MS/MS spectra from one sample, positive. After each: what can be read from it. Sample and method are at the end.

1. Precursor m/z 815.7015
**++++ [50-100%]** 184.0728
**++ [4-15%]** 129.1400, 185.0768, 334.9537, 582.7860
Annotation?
Level 3: SM 42:1;O2 | C47H95N2O6P | [M+H]+. Retention time: 45.9 min.
Peak assignments: m/z 184.0728 C5H15NO4P+

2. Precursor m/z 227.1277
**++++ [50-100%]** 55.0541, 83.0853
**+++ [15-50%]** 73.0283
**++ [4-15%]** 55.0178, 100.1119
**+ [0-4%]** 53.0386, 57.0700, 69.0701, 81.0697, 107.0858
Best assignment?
Ion C12H19O4+, likely [M+H]+ of C12H18O4; structure open. Confidence 0.99. Retention time: 45.9 min.
Possible structures for C12H18O4 [M+H]+ (probability): 1,6-Bis(acryloyloxy)hexane, C=CC(=O)OCCCCCCOC(=O)C=C (0.49); (3-methyl-5-prop-2-enoyloxypentyl) prop-2-enoate, C=CC(=O)OCCC(C)CCOC(=O)C=C (0.07); 2-prop-2-enoyloxyhexyl prop-2-enoate, C=CC(=O)OCC(CCCC)OC(=O)C=C (0.04); 5-prop-2-enoyloxyhexyl prop-2-enoate, C=CC(=O)OCCCCC(C)OC(=O)C=C (0.04); not listed (0.36)
Peak assignments: m/z 55.0178 C3H3O+; m/z 55.0541 C4H7+; m/z 73.0283 C3H5O2+; m/z 83.0853 C6H11+

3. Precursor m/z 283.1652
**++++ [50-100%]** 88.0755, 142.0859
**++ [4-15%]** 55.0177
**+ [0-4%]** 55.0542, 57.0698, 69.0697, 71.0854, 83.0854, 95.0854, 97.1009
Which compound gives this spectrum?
Best ion formula, uncertain: C14H23N2O4+. Confidence 0.74. Retention time: 45.9 min.
Peak assignments: m/z 55.0177 C3H3O+; m/z 88.0755 C4H10NO+; m/z 142.0859 C7H12NO2+

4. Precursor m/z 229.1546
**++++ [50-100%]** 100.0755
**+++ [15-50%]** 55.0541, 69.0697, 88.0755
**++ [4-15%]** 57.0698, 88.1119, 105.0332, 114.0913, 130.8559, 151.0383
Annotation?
Best ion formula, uncertain: C11H21N2O3+. Confidence 0.81. Retention time: 45.9 min.
Peak assignments: m/z 55.0541 C4H7+; m/z 57.0698 C4H9+; m/z 69.0697 C5H9+; m/z 88.0755 C4H10NO+; m/z 88.1119 C5H14N+; m/z 100.0755 C5H10NO+; m/z 105.0332 C7H5O+; m/z 114.0913 C6H12NO+

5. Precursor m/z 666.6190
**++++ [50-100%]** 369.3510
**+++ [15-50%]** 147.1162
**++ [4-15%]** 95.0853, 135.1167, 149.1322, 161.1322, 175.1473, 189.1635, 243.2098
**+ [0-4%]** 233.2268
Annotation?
Lipid: CE 18:2 (C45H76O2, [M+NH4]+). Retention time: 45.9 min.
Peak assignments: m/z 95.0853 C7H11+; m/z 135.1167 C10H15+; m/z 147.1162 C11H15+; m/z 149.1322 C11H17+; m/z 161.1322 C12H17+; m/z 175.1473 C13H19+; m/z 189.1635 C14H21+; m/z 243.2098 C18H27+; m/z 369.3510 C27H45+

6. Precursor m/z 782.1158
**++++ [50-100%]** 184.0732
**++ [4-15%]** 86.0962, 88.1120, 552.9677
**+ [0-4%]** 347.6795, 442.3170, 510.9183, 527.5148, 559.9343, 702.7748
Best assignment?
Unknown. Retention time: 45.9 min.

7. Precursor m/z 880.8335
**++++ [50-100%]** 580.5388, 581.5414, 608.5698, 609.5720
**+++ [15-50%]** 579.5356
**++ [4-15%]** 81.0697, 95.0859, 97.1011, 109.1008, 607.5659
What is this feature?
triacylglycerol; TG 52:0; C55H106O6; [M+NH4]+. Retention time: 45.9 min.
Peak assignments: m/z 81.0697 C6H9+; m/z 95.0859 C7H11+; m/z 97.1011 C7H13+; m/z 109.1008 C8H13+; m/z 607.5659 C39H75O4+

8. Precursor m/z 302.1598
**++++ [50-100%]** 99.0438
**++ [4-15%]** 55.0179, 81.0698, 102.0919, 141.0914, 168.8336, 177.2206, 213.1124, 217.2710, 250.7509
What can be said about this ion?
Ion C14H24NO6+, likely [M+NH4]+ of C14H20O6; structure open. Confidence 0.95. Retention time: 45.9 min.
Peak assignments: m/z 55.0179 C3H3O+; m/z 81.0698 C6H9+; m/z 99.0438 C5H7O2+; m/z 141.0914 C8H13O2+; m/z 213.1124 C11H17O4+ (C3H7NO2 lost)

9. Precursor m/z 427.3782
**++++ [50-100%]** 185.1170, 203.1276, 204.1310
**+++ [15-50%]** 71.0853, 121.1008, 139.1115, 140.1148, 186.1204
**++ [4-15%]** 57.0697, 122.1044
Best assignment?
Ion C26H51O4+, likely [M+H]+ of C26H50O4; structure open. Confidence 0.99. Retention time: 46.0 min.
Possible structures for C26H50O4 [M+H]+ (probability): bis (2ethylhexyl) sebacate, CCCCC(CC)COC(=O)CCCCCCCCC(=O)OCC(CC)CCCC (0.10); Dioctyl sebacate, CCCCCCCCOC(=O)CCCCCCCCC(=O)OCCCCCCCC (0.10); bis(6-methylheptyl) decanedioate, CC(C)CCCCCOC(=O)CCCCCCCCC(=O)OCCCCCC(C)C (0.03); not listed (0.77)
Peak assignments: m/z 57.0697 C4H9+; m/z 71.0853 C5H11+; m/z 121.1008 C9H13+; m/z 139.1115 C9H15O+; m/z 185.1170 C10H17O3+; m/z 203.1276 C10H19O4+

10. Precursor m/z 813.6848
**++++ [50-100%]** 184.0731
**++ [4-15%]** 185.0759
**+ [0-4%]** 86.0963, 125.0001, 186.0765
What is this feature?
[M+H]+ of SM 42:2;O2, C47H93N2O6P (rule-based lipid annotation). Sum composition; the individual chains are not resolved. Retention time: 46.0 min.
Peak assignments: m/z 184.0731 C5H15NO4P+

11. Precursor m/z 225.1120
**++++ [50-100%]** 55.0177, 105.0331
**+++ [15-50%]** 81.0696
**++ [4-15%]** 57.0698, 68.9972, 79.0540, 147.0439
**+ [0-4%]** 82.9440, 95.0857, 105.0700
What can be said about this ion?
Composition C12H17O4+; not identified further. Confidence 0.99. Retention time: 46.0 min.
Peak assignments: m/z 55.0177 C3H3O+; m/z 57.0698 C4H9+; m/z 68.9972 C3HO2+; m/z 79.0540 C6H7+; m/z 81.0696 C6H9+; m/z 105.0331 C7H5O+; m/z 147.0439 C9H7O2+ (C3H10O2 lost)

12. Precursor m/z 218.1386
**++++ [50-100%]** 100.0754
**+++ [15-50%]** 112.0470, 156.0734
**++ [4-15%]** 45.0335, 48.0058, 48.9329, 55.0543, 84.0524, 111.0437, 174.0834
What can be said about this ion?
Composition C10H20NO4+; not identified further. Confidence 1.00. Retention time: 46.0 min.
Peak assignments: m/z 45.0335 C2H5O+; m/z 55.0543 C4H7+; m/z 100.0754 C5H10NO+; m/z 111.0437 C6H7O2+

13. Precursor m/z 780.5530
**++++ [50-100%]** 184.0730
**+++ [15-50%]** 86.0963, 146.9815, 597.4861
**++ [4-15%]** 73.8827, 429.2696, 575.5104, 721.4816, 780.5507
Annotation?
Composition C42H80NNaO8P+; not identified further. Confidence 0.99. Retention time: 46.0 min.
Peak assignments: m/z 86.0963 C5H12N+; m/z 146.9815 C2H5NaO4P+; m/z 597.4861 C39H65O4+; m/z 780.5507 C42H80NNaO8P+ precursor

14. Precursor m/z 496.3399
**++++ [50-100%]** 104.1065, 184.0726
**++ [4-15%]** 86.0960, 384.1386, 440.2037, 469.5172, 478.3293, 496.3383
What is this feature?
lysophosphatidylcholine; LPC 16:0; C24H50NO7P; [M+H]+. Branching and the place of the chain on the backbone are not determined. Retention time: 46.0 min.
Peak assignments: m/z 86.0960 C5H12N+; m/z 104.1065 C5H14NO+; m/z 184.0726 C5H15NO4P+; m/z 478.3293 C24H49NO6P+ (H2O lost); m/z 496.3383 C24H51NO7P+ precursor

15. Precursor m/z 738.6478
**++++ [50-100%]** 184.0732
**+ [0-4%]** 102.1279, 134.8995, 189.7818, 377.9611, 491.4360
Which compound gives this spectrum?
Not annotated. Retention time: 46.0 min.

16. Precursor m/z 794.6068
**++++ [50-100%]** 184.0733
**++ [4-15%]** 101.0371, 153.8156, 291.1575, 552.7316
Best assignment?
ether phosphatidylcholine; PC O-38:5; C46H84NO7P; [M+H]+. Retention time: 46.1 min.
Peak assignments: m/z 184.0733 C5H15NO4P+; m/z 291.1575 C17H23O4+

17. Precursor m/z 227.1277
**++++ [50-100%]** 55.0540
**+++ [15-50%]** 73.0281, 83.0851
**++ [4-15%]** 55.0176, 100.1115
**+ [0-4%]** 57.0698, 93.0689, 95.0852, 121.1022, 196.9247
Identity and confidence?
Ion C12H19O4+, likely [M+H]+ of C12H18O4; structure open. Confidence 0.99. Retention time: 46.1 min.
Possible structures for C12H18O4 [M+H]+ (probability): 1,6-Bis(acryloyloxy)hexane, C=CC(=O)OCCCCCCOC(=O)C=C (0.49); (3-methyl-5-prop-2-enoyloxypentyl) prop-2-enoate, C=CC(=O)OCCC(C)CCOC(=O)C=C (0.07); 2-prop-2-enoyloxyhexyl prop-2-enoate, C=CC(=O)OCC(CCCC)OC(=O)C=C (0.04); 5-prop-2-enoyloxyhexyl prop-2-enoate, C=CC(=O)OCCCCC(C)OC(=O)C=C (0.04); not listed (0.36)
Peak assignments: m/z 55.0176 C3H3O+; m/z 55.0540 C4H7+; m/z 73.0281 C3H5O2+; m/z 83.0851 C6H11+

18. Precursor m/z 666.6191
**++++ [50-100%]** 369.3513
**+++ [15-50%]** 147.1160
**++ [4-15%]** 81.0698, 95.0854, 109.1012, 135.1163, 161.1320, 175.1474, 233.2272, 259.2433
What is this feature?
Level 3: CE 18:2 | C45H76O2 | [M+NH4]+. Retention time: 46.1 min.
Peak assignments: m/z 81.0698 C6H9+; m/z 95.0854 C7H11+; m/z 109.1012 C8H13+; m/z 135.1163 C10H15+; m/z 147.1160 C11H15+; m/z 161.1320 C12H17+; m/z 175.1474 C13H19+; m/z 369.3513 C27H45+

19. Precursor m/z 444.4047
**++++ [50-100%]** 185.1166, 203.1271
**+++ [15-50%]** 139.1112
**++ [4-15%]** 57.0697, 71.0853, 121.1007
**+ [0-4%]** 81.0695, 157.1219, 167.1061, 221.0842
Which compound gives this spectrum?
Composition C26H54NO4+; not identified further. Confidence 1.00. Retention time: 46.2 min.
Peak assignments: m/z 57.0697 C4H9+; m/z 71.0853 C5H11+; m/z 121.1007 C9H13+; m/z 139.1112 C9H15O+; m/z 185.1166 C10H17O3+; m/z 203.1271 C10H19O4+

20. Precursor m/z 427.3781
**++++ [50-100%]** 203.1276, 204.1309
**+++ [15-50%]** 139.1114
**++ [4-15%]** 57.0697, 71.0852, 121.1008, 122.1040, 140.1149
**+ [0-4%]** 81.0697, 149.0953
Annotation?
Ion C26H51O4+, likely [M+H]+ of C26H50O4; structure open. Class: Fatty Acyls. Confidence 0.99. Retention time: 46.2 min.
Possible structures for C26H50O4 [M+H]+ (probability): bis (2ethylhexyl) sebacate, CCCCC(CC)COC(=O)CCCCCCCCC(=O)OCC(CC)CCCC (0.30); Dioctyl sebacate, CCCCCCCCOC(=O)CCCCCCCCC(=O)OCCCCCCCC (0.18); bis(6-methylheptyl) decanedioate, CC(C)CCCCCOC(=O)CCCCCCCCC(=O)OCCCCCC(C)C (0.05); bis(2-ethylhexyl) 2-ethyloctanedioate, CCCCC(CC)COC(=O)CCCCCC(CC)C(=O)OCC(CC)CCCC (0.04); not listed (0.43)
Peak assignments: m/z 57.0697 C4H9+; m/z 71.0852 C5H11+; m/z 121.1008 C9H13+; m/z 139.1114 C9H15O+; m/z 203.1276 C10H19O4+

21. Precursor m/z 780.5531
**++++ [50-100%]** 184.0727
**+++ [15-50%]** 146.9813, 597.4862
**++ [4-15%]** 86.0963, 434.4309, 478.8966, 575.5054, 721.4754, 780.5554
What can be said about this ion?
Composition C42H80NNaO8P+; not identified further. Class: Glycerophospholipids. Confidence 0.99. Retention time: 46.2 min.
Peak assignments: m/z 86.0963 C5H12N+; m/z 146.9813 C2H5NaO4P+; m/z 434.4309 C27H57NNaO+; m/z 575.5054 C40H65NO+•; m/z 597.4862 C39H65O4+; m/z 721.4754 C39H71NaO8P+ (C3H9N lost); m/z 780.5554 C42H80NNaO8P+ precursor

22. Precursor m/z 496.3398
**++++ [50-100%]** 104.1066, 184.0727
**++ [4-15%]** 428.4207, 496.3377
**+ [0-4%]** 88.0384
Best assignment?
Composition C24H51NO7P+; not identified further. Class: Glycerophospholipids. Confidence 1.00. Retention time: 46.2 min.
Peak assignments: m/z 104.1066 C5H14NO+; m/z 184.0727 C5H15NO4P+; m/z 496.3377 C24H51NO7P+ precursor

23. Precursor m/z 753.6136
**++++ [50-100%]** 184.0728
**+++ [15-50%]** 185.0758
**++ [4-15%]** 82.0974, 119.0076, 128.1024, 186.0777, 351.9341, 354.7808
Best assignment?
Unknown. Retention time: 46.3 min.

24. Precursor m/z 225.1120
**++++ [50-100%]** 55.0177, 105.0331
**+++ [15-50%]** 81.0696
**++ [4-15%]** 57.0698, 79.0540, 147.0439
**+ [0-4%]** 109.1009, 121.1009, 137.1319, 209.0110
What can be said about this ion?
Composition C12H17O4+; not identified further. Confidence 0.99. Retention time: 46.3 min.
Peak assignments: m/z 55.0177 C3H3O+; m/z 57.0698 C4H9+; m/z 79.0540 C6H7+; m/z 81.0696 C6H9+; m/z 105.0331 C7H5O+; m/z 147.0439 C9H7O2+ (C3H10O2 lost)

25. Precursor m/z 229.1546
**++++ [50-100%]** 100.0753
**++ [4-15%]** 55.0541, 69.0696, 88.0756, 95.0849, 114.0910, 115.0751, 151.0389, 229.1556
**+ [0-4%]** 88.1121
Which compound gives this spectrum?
Best ion formula, uncertain: C11H21N2O3+. Confidence 0.81. Retention time: 46.3 min.
Peak assignments: m/z 55.0541 C4H7+; m/z 69.0696 C5H9+; m/z 88.0756 C4H10NO+; m/z 95.0849 C7H11+; m/z 100.0753 C5H10NO+; m/z 114.0910 C6H12NO+; m/z 115.0751 C6H11O2+; m/z 229.1556 C11H21N2O3+ precursor

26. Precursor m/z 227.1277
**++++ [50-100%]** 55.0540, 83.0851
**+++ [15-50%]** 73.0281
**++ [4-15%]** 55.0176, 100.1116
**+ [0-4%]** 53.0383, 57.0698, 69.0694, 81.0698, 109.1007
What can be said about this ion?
Ion C12H19O4+, likely [M+H]+ of C12H18O4; structure open. Confidence 0.99. Retention time: 46.3 min.
Possible structures for C12H18O4 [M+H]+ (probability): 1,6-Bis(acryloyloxy)hexane, C=CC(=O)OCCCCCCOC(=O)C=C (0.49); (3-methyl-5-prop-2-enoyloxypentyl) prop-2-enoate, C=CC(=O)OCCC(C)CCOC(=O)C=C (0.07); 2-prop-2-enoyloxyhexyl prop-2-enoate, C=CC(=O)OCC(CCCC)OC(=O)C=C (0.04); 5-prop-2-enoyloxyhexyl prop-2-enoate, C=CC(=O)OCCCCC(C)OC(=O)C=C (0.04); not listed (0.36)
Peak assignments: m/z 55.0176 C3H3O+; m/z 55.0540 C4H7+; m/z 73.0281 C3H5O2+; m/z 83.0851 C6H11+

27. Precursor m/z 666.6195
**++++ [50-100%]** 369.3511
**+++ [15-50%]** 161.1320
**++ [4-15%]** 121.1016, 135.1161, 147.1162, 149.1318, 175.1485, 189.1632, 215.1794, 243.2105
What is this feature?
Level 3: CE 18:2 | C45H76O2 | [M+NH4]+. Retention time: 46.3 min.
Peak assignments: m/z 121.1016 C9H13+; m/z 135.1161 C10H15+; m/z 147.1162 C11H15+; m/z 149.1318 C11H17+; m/z 161.1320 C12H17+; m/z 175.1485 C13H19+; m/z 189.1632 C14H21+; m/z 215.1794 C16H23+; m/z 243.2105 C18H27+; m/z 369.3511 C27H45+

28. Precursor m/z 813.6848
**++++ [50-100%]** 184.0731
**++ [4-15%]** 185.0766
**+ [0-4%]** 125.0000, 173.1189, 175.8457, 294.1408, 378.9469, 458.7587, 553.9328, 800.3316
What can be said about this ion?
[M+H]+ of SM 42:2;O2, C47H93N2O6P (rule-based lipid annotation). Retention time: 46.4 min.
Peak assignments: m/z 184.0731 C5H15NO4P+

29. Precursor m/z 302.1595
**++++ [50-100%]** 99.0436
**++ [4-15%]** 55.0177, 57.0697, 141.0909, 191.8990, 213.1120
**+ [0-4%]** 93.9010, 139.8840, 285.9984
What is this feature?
Ion C14H24NO6+, likely [M+NH4]+ of C14H20O6; structure open. Confidence 0.96. Retention time: 46.4 min.
Peak assignments: m/z 55.0177 C3H3O+; m/z 57.0697 C4H9+; m/z 99.0436 C5H7O2+; m/z 141.0909 C8H13O2+; m/z 213.1120 C11H17O4+ (C3H7NO2 lost)

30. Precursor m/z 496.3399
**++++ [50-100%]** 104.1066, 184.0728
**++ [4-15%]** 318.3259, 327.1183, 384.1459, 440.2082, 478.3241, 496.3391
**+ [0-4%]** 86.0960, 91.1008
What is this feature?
Lipid: LPC 16:0 (C24H50NO7P, [M+H]+). Retention time: 46.4 min.
Peak assignments: m/z 104.1066 C5H14NO+; m/z 184.0728 C5H15NO4P+; m/z 496.3391 C24H51NO7P+ precursor

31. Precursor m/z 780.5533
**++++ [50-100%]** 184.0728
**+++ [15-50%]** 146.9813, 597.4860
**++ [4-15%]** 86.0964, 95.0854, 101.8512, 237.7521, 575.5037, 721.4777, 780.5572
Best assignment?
Composition C42H80NNaO8P+; not identified further. Class: Glycerophospholipids. Confidence 0.99. Retention time: 46.4 min.
Peak assignments: m/z 86.0964 C5H12N+; m/z 95.0854 C7H11+; m/z 146.9813 C2H5NaO4P+; m/z 597.4860 C39H65O4+; m/z 721.4777 C39H71NaO8P+ (C3H9N lost); m/z 780.5572 C42H80NNaO8P+ precursor

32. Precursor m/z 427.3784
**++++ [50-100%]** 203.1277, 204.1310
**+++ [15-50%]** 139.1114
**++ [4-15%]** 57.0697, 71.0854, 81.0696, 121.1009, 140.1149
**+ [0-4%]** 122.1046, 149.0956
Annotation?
Ion C26H51O4+, likely [M+H]+ of C26H50O4; structure open. Class: Fatty Acyls. Confidence 0.99. Retention time: 46.4 min.
Possible structures for C26H50O4 [M+H]+ (probability): bis (2ethylhexyl) sebacate, CCCCC(CC)COC(=O)CCCCCCCCC(=O)OCC(CC)CCCC (0.30); Dioctyl sebacate, CCCCCCCCOC(=O)CCCCCCCCC(=O)OCCCCCCCC (0.18); bis(6-methylheptyl) decanedioate, CC(C)CCCCCOC(=O)CCCCCCCCC(=O)OCCCCCC(C)C (0.05); bis(2-ethylhexyl) 2-ethyloctanedioate, CCCCC(CC)COC(=O)CCCCCC(CC)C(=O)OCC(CC)CCCC (0.04); not listed (0.43)
Peak assignments: m/z 57.0697 C4H9+; m/z 71.0854 C5H11+; m/z 81.0696 C6H9+; m/z 121.1009 C9H13+; m/z 139.1114 C9H15O+; m/z 203.1277 C10H19O4+

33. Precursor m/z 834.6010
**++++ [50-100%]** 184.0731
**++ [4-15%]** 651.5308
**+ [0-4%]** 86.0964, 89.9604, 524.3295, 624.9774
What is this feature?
Lipid: PC 40:6 (C48H84NO8P, [M+H]+). Retention time: 46.5 min.
Peak assignments: m/z 184.0731 C5H15NO4P+

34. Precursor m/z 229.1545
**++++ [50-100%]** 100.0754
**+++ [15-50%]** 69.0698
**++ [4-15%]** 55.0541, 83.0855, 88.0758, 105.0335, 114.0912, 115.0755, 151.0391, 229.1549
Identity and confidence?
Best ion formula, uncertain: C11H21N2O3+. Confidence 0.81. Retention time: 46.5 min.
Peak assignments: m/z 55.0541 C4H7+; m/z 69.0698 C5H9+; m/z 83.0855 C6H11+; m/z 88.0758 C4H10NO+; m/z 100.0754 C5H10NO+; m/z 105.0335 C7H5O+; m/z 114.0912 C6H12NO+; m/z 115.0755 C6H11O2+; m/z 229.1549 C11H21N2O3+ precursor

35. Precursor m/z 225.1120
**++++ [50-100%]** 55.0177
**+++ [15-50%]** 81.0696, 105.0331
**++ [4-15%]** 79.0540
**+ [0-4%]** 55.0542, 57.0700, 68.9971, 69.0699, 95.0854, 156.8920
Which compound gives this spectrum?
Composition C12H17O4+; not identified further. Confidence 0.99. Retention time: 46.5 min.
Peak assignments: m/z 55.0177 C3H3O+; m/z 79.0540 C6H7+; m/z 81.0696 C6H9+; m/z 105.0331 C7H5O+

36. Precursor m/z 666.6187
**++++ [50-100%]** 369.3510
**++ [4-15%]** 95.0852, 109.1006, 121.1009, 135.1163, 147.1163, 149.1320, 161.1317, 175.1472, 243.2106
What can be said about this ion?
cholesteryl ester; CE 18:2; C45H76O2; [M+NH4]+. Retention time: 46.5 min.
Peak assignments: m/z 95.0852 C7H11+; m/z 109.1006 C8H13+; m/z 121.1009 C9H13+; m/z 135.1163 C10H15+; m/z 147.1163 C11H15+; m/z 149.1320 C11H17+; m/z 161.1317 C12H17+; m/z 175.1472 C13H19+; m/z 243.2106 C18H27+; m/z 369.3510 C27H45+

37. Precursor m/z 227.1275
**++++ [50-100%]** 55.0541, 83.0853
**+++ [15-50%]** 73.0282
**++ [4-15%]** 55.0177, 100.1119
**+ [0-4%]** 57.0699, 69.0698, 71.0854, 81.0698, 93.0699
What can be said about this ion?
Ion C12H19O4+, likely [M+H]+ of C12H18O4; structure open. Confidence 0.99. Retention time: 46.6 min.
Possible structures for C12H18O4 [M+H]+ (probability): 1,6-Bis(acryloyloxy)hexane, C=CC(=O)OCCCCCCOC(=O)C=C (0.49); (3-methyl-5-prop-2-enoyloxypentyl) prop-2-enoate, C=CC(=O)OCCC(C)CCOC(=O)C=C (0.07); 2-prop-2-enoyloxyhexyl prop-2-enoate, C=CC(=O)OCC(CCCC)OC(=O)C=C (0.04); 5-prop-2-enoyloxyhexyl prop-2-enoate, C=CC(=O)OCCCCC(C)OC(=O)C=C (0.04); not listed (0.36)
Peak assignments: m/z 55.0177 C3H3O+; m/z 55.0541 C4H7+; m/z 73.0282 C3H5O2+; m/z 83.0853 C6H11+

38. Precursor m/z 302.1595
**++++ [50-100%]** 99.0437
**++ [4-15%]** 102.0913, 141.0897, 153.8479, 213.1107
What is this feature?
Ion C14H24NO6+, likely [M+NH4]+ of C14H20O6; structure open. Confidence 0.95. Retention time: 46.6 min.
Peak assignments: m/z 99.0437 C5H7O2+; m/z 141.0897 C8H13O2+; m/z 213.1107 C11H17O4+ (C3H7NO2 lost)

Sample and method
Organism or sample type: Homo sapiens
Acquired on: Orbitrap Eclipse
Preparation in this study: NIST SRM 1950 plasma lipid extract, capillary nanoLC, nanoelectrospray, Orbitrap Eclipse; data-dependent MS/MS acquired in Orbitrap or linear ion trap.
This injection: material: plasma (NIST SRM 1950 reference material)
Dataset: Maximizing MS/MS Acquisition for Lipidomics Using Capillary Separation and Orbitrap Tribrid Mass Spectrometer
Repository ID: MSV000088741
